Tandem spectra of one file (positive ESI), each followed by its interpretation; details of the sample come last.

add_spectrum(title=1, pepmass=283.2271, z="1+", peak_mz=[81.0701,83.0858,93.0700,95.0857,107.0857,109.1013,119.0854,121.1012,123.1170,133.1013,135.1169,147.1170,149.1324,159.1171,173.1330,229.1955,247.2062,265.2166], rel_int=[52,22,28,93,26,62,19,40,26,28,29,42,25,29,20,27,27,100], annotation=["C6H9+","C6H11+","C7H9+","C7H11+","C8H11+","C8H13+","C9H11+","C9H13+","C9H15+","C10H13+","C10H15+","C11H15+","C11H17+","","","C17H25+","C17H27O+","C17H29O2+"])
ID: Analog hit: FA 18:2;O | [M+H]+ | delta -14.0157 | -CH2. 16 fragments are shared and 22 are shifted. Ion C17H31O3+, neutral C17H30O3. Reads as one CH2 fewer (demethylated form or lower homolog). Treat the relationship as a lead only. RT 261 s.

add_spectrum(title=2, pepmass=213.1851, z="1+", peak_mz=[81.0701,83.0857,85.1013,93.0702,95.0856,97.0650,97.1013,107.0857,109.1011,111.0807,111.1168,121.1012,125.0964,135.1168,139.1120,153.1278,177.1640,195.1742], rel_int=[47,53,15,23,61,27,59,36,20,19,17,56,22,31,24,13,100,33], annotation=["C6H9+","C6H11+","C6H13+ (*CCCCCC)","C7H9+","C7H11+","","C7H13+","C8H11+","C8H13+","","C8H15+","","C8H13O+","C10H15+","C9H15O+","C10H17O+","C13H21+","C13H23O+"])
ID: Level 2: delta-Tridecalactone | C13H24O2 | [M+H]+ | C1CCC(CCCCCCCC)OC1=O Stereochemistry is not determined. RT 262 s.

add_spectrum(title=3, pepmass=664.4918, z="1+", peak_mz=[81.0702,83.0857,85.1014,95.0857,97.1015,109.1014,111.1169,123.1171,137.1326,268.2648,299.2584,392.8849,397.6601,509.4569,523.4728], rel_int=[16,8,8,22,8,14,6,7,4,4,6,4,3,7,100], annotation=["C6H9+","C6H11+","C6H13+","C7H11+","C7H13+","C8H13+","C8H15+","C9H15+","","C17H34NO+","C18H35O3+","","","C32H61O4+","C33H63O4+"])
ID: Lipid: PE 30:0 (C35H70NO8P, [M+H]+). RT 278 s.

add_spectrum(title=4, pepmass=664.4918, z="1+", peak_mz=[81.0701,83.0857,85.1014,95.0857,97.1013,109.1015,111.1171,123.1166,137.1325,151.1482,268.2631,299.2581,509.4565,523.4722], rel_int=[15,11,9,15,10,11,8,10,5,3,3,4,3,100], annotation=["C6H9+","C6H11+","C6H13+","C7H11+","C7H13+","C8H13+","C8H15+","C9H15+","C10H17+","","","","","C33H63O4+"])
ID: Fragments are those of a phosphatidylethanolamine. Mass fits PE 30:0, C35H70NO8P, as [M+H]+. Only the total of carbons and double bonds is known. RT 283 s.

add_spectrum(title=5, pepmass=664.4915, z="1+", peak_mz=[81.0701,83.0857,85.1014,95.0856,97.1013,109.1013,111.1170,123.1169,137.1325,268.2635,299.2585,509.4568,523.4724], rel_int=[17,8,7,19,10,12,9,8,5,4,3,6,100], annotation=["C6H9+","C6H11+","C6H13+","C7H11+","C7H13+","C8H13+","C8H15+","C9H15+","C10H17+","C17H34NO+","","C32H61O4+","C33H63O4+"])
ID: PE 30:0, C35H70NO8P, [M+H]+; phosphatidylethanolamine by its class-specific fragments. Sum composition; the individual chains are not resolved. RT 288 s.

add_spectrum(title=6, pepmass=664.4910, z="1+", peak_mz=[81.0701,83.0858,85.1013,95.0856,97.1013,109.1013,111.1169,123.1169,137.1331,268.2637,299.2591,509.4581,523.4725], rel_int=[15,9,7,20,7,12,6,8,4,4,3,7,100], annotation=["C6H9+","C6H11+","C6H13+","C7H11+","C7H13+","C8H13+","C8H15+","C9H15+","","","","C32H61O4+","C33H63O4+"])
ID: phosphatidylethanolamine; PE 30:0; C35H70NO8P; [M+H]+. RT 294 s.

add_spectrum(title=7, pepmass=299.2580, z="1+", peak_mz=[81.0702,83.0857,85.1012,90.9491,95.0856,97.1012,109.1014,111.1170,123.1170,135.0812,137.1325,243.2321,299.2583], rel_int=[15,8,14,2,17,9,11,4,8,2,4,5,100], annotation=["C6H9+","C6H11+","C6H13+","","C7H11+","C7H13+","C8H13+","C8H15+","C9H15+","C9H11O+","C10H17+","C15H31O2+","C18H35O3+ precursor"])
ID: Ion formula C18H35O3+; adduct and structure open. RT 294 s.

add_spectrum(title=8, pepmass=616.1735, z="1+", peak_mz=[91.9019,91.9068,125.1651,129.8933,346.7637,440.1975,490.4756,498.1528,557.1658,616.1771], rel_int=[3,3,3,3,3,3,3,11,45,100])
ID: Not annotated. RT 297 s.

add_spectrum(title=9, pepmass=650.4761, z="1+", peak_mz=[81.0700,83.0856,85.1013,95.0858,97.1012,109.1012,111.1171,123.1168,299.2583,509.4569,540.3094,617.7105], rel_int=[16,7,8,19,6,7,5,5,4,100,3,3], annotation=["C6H9+","C6H11+","C6H13+","C7H11+","C7H13+","C8H13+","C8H15+","C9H15+","C18H35O3+","C32H61O4+","",""])
ID: Level 3: PE 29:0 | C34H68NO8P | [M+H]+. Sum composition; the individual chains are not resolved. RT 298 s.

add_spectrum(title=10, pepmass=664.4915, z="1+", peak_mz=[81.0701,83.0857,85.1014,95.0857,97.1013,109.1014,111.1169,123.1170,137.1327,268.2642,509.4568,523.4726], rel_int=[13,8,6,20,8,10,6,6,4,4,7,100], annotation=["C6H9+","C6H11+","C6H13+","C7H11+","C7H13+","C8H13+","C8H15+","C9H15+","","C17H34NO+","C32H61O4+","C33H63O4+"])
ID: [M+H]+ of PE 30:0, C35H70NO8P (rule-based lipid annotation). RT 300 s.

add_spectrum(title=11, pepmass=726.5256, z="1+", peak_mz=[81.0701,83.0857,85.1013,95.0856,97.1014,109.1014,111.1170,123.1171,137.1327,299.2585,537.4881], rel_int=[12,9,5,17,7,12,4,6,3,4,100], annotation=["C6H9+","C6H11+","C6H13+","C7H11+","C7H13+","C8H13+","C8H15+","C9H15+","","","C34H65O4+"])
ID: Level 3: PG 31:0 | C37H73O10P | [M+NH4]+. Only the total of carbons and double bonds is known. RT 302 s.

add_spectrum(title=12, pepmass=690.5050, z="1+", peak_mz=[81.0700,83.0857,85.1013,93.0701,95.0856,97.0649,97.1012,107.0855,109.1014,111.1169,121.1013,123.1170,135.1168,219.2109,299.2587,342.3406,535.4725,549.4910], rel_int=[31,10,7,10,26,11,12,14,20,7,17,12,7,7,57,6,100,34], annotation=["C6H9+","C6H11+","C6H13+","C7H9+","C7H11+","C6H9O+","C7H13+","C8H11+","C8H13+","C8H15+","C9H13+","C9H15+","C10H15+","C16H27+","C18H35O3+","","C34H63O4+",""])
ID: Level 3: PE 32:1 | C37H72NO8P | [M+H]+. Only the total of carbons and double bonds is known. RT 302 s.

add_spectrum(title=13, pepmass=650.4731, z="1+", peak_mz=[81.0702,83.0858,85.1013,95.0853,97.1012,109.1013,111.1169,123.1170,509.4567], rel_int=[12,7,9,13,6,12,5,5,100], annotation=["C6H9+","C6H11+","C6H13+","C7H11+","C7H13+","C8H13+","C8H15+","C9H15+","C32H61O4+"])
ID: Ion formula C34H69NO8P+; adduct and structure open. Likely class: Glycerophospholipids. RT 302 s.

add_spectrum(title=14, pepmass=686.4751, z="1+", peak_mz=[81.0703,91.9039,95.0856,97.1013,109.1013,120.9662,164.0085,178.0239,180.9451,354.1825,509.4562,523.4699,531.4396,545.4553,584.9276,629.4191,643.4315,686.4700], rel_int=[11,10,21,7,9,94,100,6,6,5,17,36,17,33,7,14,23,28], annotation=["C6H9+","","C7H11+","C7H13+","C8H13+","","C2H8NNaO4P+","C3H10NNaO4P+","","","","C31H64NaO4+","C32H60NaO4+","C33H62NaO4+","","","C33H65NaO8P+","C35H70NNaO8P+ precursor"])
ID: Likely formula C35H70NO8P ([M+Na]+, ion C35H70NNaO8P+). RT 303 s.
Chance of each structure for C35H70NO8P [M+Na]+: CCCCCCCCCCCCCCC(=O)OCC(COP(=O)(O)OCCNC)OC(=O)CCCCCCCCCCCCC: 0.09; CCCCCCCCCCCCCCC(=O)OC(COC(=O)CCCCCCCCCCCCC)COP(=O)(O)OCCNC: 0.08; other: 0.83

add_spectrum(title=15, pepmass=726.5281, z="1+", peak_mz=[81.0701,83.0857,85.1012,95.0856,97.1013,109.1012,111.1171,123.1167,137.1326,299.2593,537.4882], rel_int=[12,8,5,19,8,11,5,6,4,4,100], annotation=["C6H9+","C6H11+","C6H13+","C7H11+","C7H13+","C8H13+","C8H15+","C9H15+","","C18H35O3+","C34H65O4+"])
ID: [M+NH4]+ of PG 31:0, C37H73O10P (rule-based lipid annotation). RT 305 s.

add_spectrum(title=16, pepmass=664.4914, z="1+", peak_mz=[81.0701,83.0857,85.1013,95.0856,97.1013,109.1013,111.1170,123.1169,137.1325,268.2637,299.2587,509.4565,523.4724], rel_int=[18,10,8,24,9,14,8,8,5,4,3,10,100], annotation=["C6H9+","C6H11+","C6H13+","C7H11+","C7H13+","C8H13+","C8H15+","C9H15+","C10H17+","C17H34NO+","","C32H61O4+","C33H63O4+"])
ID: Level 3: PE 30:0 | C35H70NO8P | [M+H]+. Only the total of carbons and double bonds is known. RT 306 s.

add_spectrum(title=17, pepmass=537.4880, z="1+", peak_mz=[81.0701,83.0858,85.1014,91.9042,95.0856,97.1013,99.0807,109.1014,111.1170,123.1169,125.1325,137.1325,149.1334,151.1483,169.1949,447.3496,522.0449,537.4881], rel_int=[31,23,16,3,43,15,2,23,10,14,3,7,2,4,2,3,2,100], annotation=["C6H9+","C6H11+","C6H13+","","C7H11+","C7H13+","C6H11O+","C8H13+","C8H15+","C9H15+","C9H17+","C10H17+","","C11H19+","C12H25+","","","C34H65O4+ precursor"])
ID: Level 4: C34H65O4+. Co-elutes with scan 15, which gives this ion as a fragment: possibly formed in the source. RT 306 s.

add_spectrum(title=18, pepmass=726.5302, z="1+", peak_mz=[81.0701,83.0857,85.1014,95.0855,97.1012,109.1013,111.1170,123.1170,137.1325,299.2589,537.4881], rel_int=[11,9,6,16,6,10,4,6,4,3,100], annotation=["C6H9+","C6H11+","C6H13+","C7H11+","C7H13+","C8H13+","","C9H15+","C10H17+","","C34H65O4+"])
ID: PG 31:0, C37H73O10P, [M+NH4]+; phosphatidylglycerol (or its isomer BMP) by its class-specific fragments. Sum composition; the individual chains are not resolved. RT 307 s.

add_spectrum(title=19, pepmass=690.5090, z="1+", peak_mz=[81.0702,83.0857,85.1014,93.0701,95.0856,97.0650,97.1014,107.0855,109.1012,111.1169,121.1012,123.1170,135.1169,137.1325,219.2113,299.2583,535.4729,549.4874], rel_int=[28,12,7,9,33,7,12,8,17,7,20,8,15,5,6,64,100,40], annotation=["C6H9+","C6H11+","C6H13+","C7H9+","C7H11+","C6H9O+","C7H13+","C8H11+","C8H13+","C8H15+","C9H13+","C9H15+","C10H15+","C10H17+","C16H27+","C18H35O3+","C34H63O4+","C35H65O4+"])
ID: [M+H]+ of PE 32:1, C37H72NO8P (rule-based lipid annotation). RT 310 s.

add_spectrum(title=20, pepmass=678.5107, z="1+", peak_mz=[81.0701,83.0858,85.1013,95.0856,97.1013,109.1013,111.1171,123.1171,125.1324,137.1325,299.2586,523.4723,537.4778], rel_int=[14,11,7,19,9,12,7,8,3,4,3,100,4], annotation=["C6H9+","C6H11+","C6H13+","C7H11+","C7H13+","C8H13+","C8H15+","C9H15+","","C10H17+","","C33H63O4+",""])
ID: Ion formula C36H73NO8P+; adduct and structure open. RT 311 s.

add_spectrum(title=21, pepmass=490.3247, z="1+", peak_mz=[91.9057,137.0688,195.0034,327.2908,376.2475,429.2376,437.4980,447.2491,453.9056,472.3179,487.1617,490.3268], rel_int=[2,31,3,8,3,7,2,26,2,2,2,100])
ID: No confident match or formula. RT 311 s.

add_spectrum(title=22, pepmass=678.5070, z="1+", peak_mz=[81.0702,83.0858,85.1014,95.0856,97.1013,109.1013,111.1168,123.1170,125.1325,137.1327,523.4725,537.4786], rel_int=[18,10,7,20,9,11,8,8,3,5,100,5], annotation=["C6H9+","C6H11+","C6H13+","C7H11+","C7H13+","C8H13+","C8H15+","C9H15+","","C10H17+","C33H63O4+",""])
ID: Ion formula C36H73NO8P+; adduct and structure open. Likely class: Glycerophospholipids. RT 311 s.

add_spectrum(title=23, pepmass=726.5298, z="1+", peak_mz=[81.0701,83.0857,85.1014,95.0857,97.1013,109.1013,111.1168,123.1169,137.1326,299.2585,537.4881], rel_int=[12,9,5,17,7,9,4,6,4,4,100], annotation=["C6H9+","C6H11+","C6H13+","C7H11+","C7H13+","C8H13+","","C9H15+","C10H17+","","C34H65O4+"])
ID: Lipid: PG 31:0 (C37H73O10P, [M+NH4]+). RT 312 s.

add_spectrum(title=24, pepmass=726.5276, z="1+", peak_mz=[81.0701,83.0857,85.1014,95.0856,97.1012,109.1013,111.1170,123.1169,137.1325,299.2588,537.4882], rel_int=[12,8,6,16,6,10,4,6,3,4,100], annotation=["C6H9+","C6H11+","C6H13+","C7H11+","C7H13+","C8H13+","C8H15+","C9H15+","","","C34H65O4+"])
ID: PG 31:0, C37H73O10P, [M+NH4]+; phosphatidylglycerol (or its isomer BMP) by its class-specific fragments. RT 313 s.

add_spectrum(title=25, pepmass=686.4735, z="1+", peak_mz=[81.0701,83.0856,85.1012,95.0856,97.1013,109.1013,111.1170,120.9662,164.0084,327.2903,401.2047,509.4561,523.4730,531.4380,545.4547,629.4146,643.4327,686.4726], rel_int=[12,5,5,14,7,11,5,81,100,5,6,16,35,17,35,13,29,34], annotation=["C6H9+","C6H11+","C6H13+","C7H11+","C7H13+","C8H13+","C8H15+","","C2H8NNaO4P+","C20H39O3+","","","C33H63O4+","C32H60NaO4+","C33H62NaO4+","C32H63NaO8P+","C33H65NaO8P+","C35H70NNaO8P+ precursor"])
ID: Likely formula C35H70NO8P ([M+Na]+, ion C35H70NNaO8P+). RT 314 s.
Chance of each structure for C35H70NO8P [M+Na]+: CCCCCCCCCCCCCCC(=O)OCC(COP(=O)(O)OCCNC)OC(=O)CCCCCCCCCCCCC: 0.09; CCCCCCCCCCCCCCC(=O)OC(COC(=O)CCCCCCCCCCCCC)COP(=O)(O)OCCNC: 0.08; other: 0.83

add_spectrum(title=26, pepmass=709.5040, z="1+", peak_mz=[81.0701,83.0858,85.1014,95.0856,97.1013,109.1013,111.1170,123.1168,137.1329,299.2581,537.4882], rel_int=[18,11,9,26,11,14,7,10,5,6,100], annotation=["C6H9+","C6H11+","C6H13+","C7H11+","C7H13+","C8H13+","C8H15+","C9H15+","C10H17+","C18H35O3+","C34H65O4+"])
ID: Likely formula C37H73O10P ([M+H]+, ion C37H74O10P+). RT 315 s.

add_spectrum(title=27, pepmass=740.5474, z="1+", peak_mz=[81.0701,83.0857,85.1014,95.0856,97.1013,109.1013,111.1169,123.1168,137.1330,299.2589,551.5038], rel_int=[14,9,5,18,8,11,5,6,3,4,100], annotation=["C6H9+","C6H11+","C6H13+","C7H11+","C7H13+","C8H13+","C8H15+","C9H15+","","C18H35O3+","C35H67O4+"])
ID: Level 3: PG 32:0 | C38H75O10P | [M+NH4]+. Sum composition; the individual chains are not resolved. RT 316 s.

add_spectrum(title=28, pepmass=740.5451, z="1+", peak_mz=[81.0702,83.0857,85.1013,95.0856,97.1013,109.1013,111.1168,123.1170,137.1324,299.2588,551.5038], rel_int=[14,9,6,16,10,10,5,6,4,5,100], annotation=["C6H9+","C6H11+","C6H13+","C7H11+","C7H13+","C8H13+","C8H15+","C9H15+","","C18H35O3+","C35H67O4+"])
ID: phosphatidylglycerol (or its isomer BMP); PG 32:0; C38H75O10P; [M+NH4]+. Only the total of carbons and double bonds is known. RT 317 s.

add_spectrum(title=29, pepmass=678.5069, z="1+", peak_mz=[81.0701,83.0857,85.1014,95.0856,97.1013,109.1013,111.1169,123.1169,137.1326,523.4724], rel_int=[15,9,6,17,8,11,6,8,4,100], annotation=["C6H9+","C6H11+","C6H13+","C7H11+","C7H13+","C8H13+","C8H15+","C9H15+","C10H17+","C33H63O4+"])
ID: Ion formula C36H73NO8P+; adduct and structure open. Likely class: Glycerophospholipids. RT 317 s.

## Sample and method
Organism or sample type: Bacillus subtilis
Mass spectrometer: Q Exactive
Dataset: Bacillus-Fungus interaction IV
MassIVE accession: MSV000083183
